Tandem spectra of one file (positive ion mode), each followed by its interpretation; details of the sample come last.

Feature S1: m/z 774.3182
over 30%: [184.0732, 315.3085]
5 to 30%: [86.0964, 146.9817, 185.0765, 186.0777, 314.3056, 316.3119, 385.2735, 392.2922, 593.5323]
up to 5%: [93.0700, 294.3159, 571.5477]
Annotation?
Not annotated. Eluted at 1666 s.

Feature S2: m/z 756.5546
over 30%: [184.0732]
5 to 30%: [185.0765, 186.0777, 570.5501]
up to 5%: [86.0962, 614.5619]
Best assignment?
Level 3: PC 34:3 | C42H78NO8P | [M+H]+. Eluted at 1667 s.

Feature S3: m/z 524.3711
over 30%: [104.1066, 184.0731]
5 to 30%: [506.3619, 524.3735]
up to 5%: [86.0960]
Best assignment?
Fragment formulas: 184.0731 C5H15NO4P+, 104.1066 C5H14NO+. Fragments are those of a lysophosphatidylcholine. Mass fits LPC 18:0, C26H54NO7P, as [M+H]+. Eluted at 1667 s.

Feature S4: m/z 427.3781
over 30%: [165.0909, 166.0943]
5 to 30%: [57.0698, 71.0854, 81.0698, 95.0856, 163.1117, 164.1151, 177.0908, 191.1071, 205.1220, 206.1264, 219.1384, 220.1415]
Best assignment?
The ion is C26H51O4+. This ion alone may not settle the call. Eluted at 1668 s.

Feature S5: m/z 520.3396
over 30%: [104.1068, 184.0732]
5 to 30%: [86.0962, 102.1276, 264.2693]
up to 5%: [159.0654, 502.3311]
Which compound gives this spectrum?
Main product ions: 184.0732 C5H15NO4P+, 104.1068 C5H14NO+, 102.1276 C6H16N+, 86.0962 C5H12N+. LPC 18:2, C26H50NO7P, [M+H]+; lysophosphatidylcholine by its class-specific fragments. Eluted at 1668 s.

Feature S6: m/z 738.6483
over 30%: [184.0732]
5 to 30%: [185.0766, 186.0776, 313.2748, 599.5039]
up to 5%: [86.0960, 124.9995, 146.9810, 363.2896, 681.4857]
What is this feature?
No annotation. Eluted at 1668 s.

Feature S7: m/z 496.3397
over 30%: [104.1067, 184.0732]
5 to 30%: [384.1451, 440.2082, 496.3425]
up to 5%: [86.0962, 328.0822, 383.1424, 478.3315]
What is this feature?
Fragment formulas: 184.0732 C5H15NO4P+, 104.1067 C5H14NO+. lysophosphatidylcholine; LPC 16:0; C24H50NO7P; [M+H]+. Eluted at 1670 s.

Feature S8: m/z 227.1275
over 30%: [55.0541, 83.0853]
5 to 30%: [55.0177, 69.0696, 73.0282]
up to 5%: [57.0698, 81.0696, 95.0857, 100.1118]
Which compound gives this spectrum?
Assigned ions: 83.0853 C6H11+, 73.0282 C3H5O2+, 55.0541 C4H7+. Likely formula C12H18O4 ([M+H]+, ion C12H19O4+). Eluted at 1672 s.
Candidates for C12H18O4 [M+H]+, with the chance of each: 1,6-Bis(acryloyloxy)hexane, C=CC(=O)OCCCCCCOC(=O)C=C, p=49% | (3-methyl-5-prop-2-enoyloxypentyl) prop-2-enoate, C=CC(=O)OCCC(C)CCOC(=O)C=C, p=7% | 2-prop-2-enoyloxyhexyl prop-2-enoate, C=CC(=O)OCC(CCCC)OC(=O)C=C, p=4% | 5-prop-2-enoyloxyhexyl prop-2-enoate, C=CC(=O)OCCCCC(C)OC(=O)C=C, p=4% | not listed, p=36%

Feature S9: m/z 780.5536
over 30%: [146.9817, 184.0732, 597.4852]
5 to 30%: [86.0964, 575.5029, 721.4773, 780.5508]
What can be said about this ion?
Peaks explained: 721.4773 C39H71NaO8P+, 575.5029 C37H67O4+, 146.9817 C2H5NaO4P+, 86.0964 C5H12N+. The ion is C42H80NNaO8P+. Eluted at 1676 s.

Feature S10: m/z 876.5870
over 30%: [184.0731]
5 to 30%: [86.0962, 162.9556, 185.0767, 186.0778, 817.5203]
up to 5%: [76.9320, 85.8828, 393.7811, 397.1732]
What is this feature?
Unassigned. Eluted at 1676 s.

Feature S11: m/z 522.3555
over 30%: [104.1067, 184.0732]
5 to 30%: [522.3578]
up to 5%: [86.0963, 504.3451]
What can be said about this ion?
Fragments: 504.3451 C26H51NO6P+, 184.0732 C5H15NO4P+, 104.1067 C5H14NO+. Fragments are those of a lysophosphatidylcholine. Mass fits LPC 18:1, C26H52NO7P, as [M+H]+. Double-bond position and branching are not determined. Eluted at 1677 s.

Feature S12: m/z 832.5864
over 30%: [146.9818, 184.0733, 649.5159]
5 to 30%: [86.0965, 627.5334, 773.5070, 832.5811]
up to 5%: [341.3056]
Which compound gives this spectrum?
Fragment formulas: 773.5070 C43H75NaO8P+, 627.5334 C41H71O4+, 146.9818 C2H5NaO4P+, 86.0965 C5H12N+. The ion is C46H84NNaO8P+. Eluted at 1677 s.

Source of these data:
Species: Homo sapiens
Mass spectrometer: Orbitrap Eclipse
Study design: Lipidomics of NIST SRM 1950 reference plasma was used to test a capillary LC/nanoelectrospray method on an Orbitrap Tribrid instrument. MS/MS acquisition in the Orbitrap analyzer was compared with acquisition in the quadrupole linear ion trap (QLT), each in triplicate.
Run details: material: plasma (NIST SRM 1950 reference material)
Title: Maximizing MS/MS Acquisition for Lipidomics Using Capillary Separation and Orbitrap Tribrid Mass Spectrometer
Tags: lipidomics, nanoLC, tribrid instrument
Accession: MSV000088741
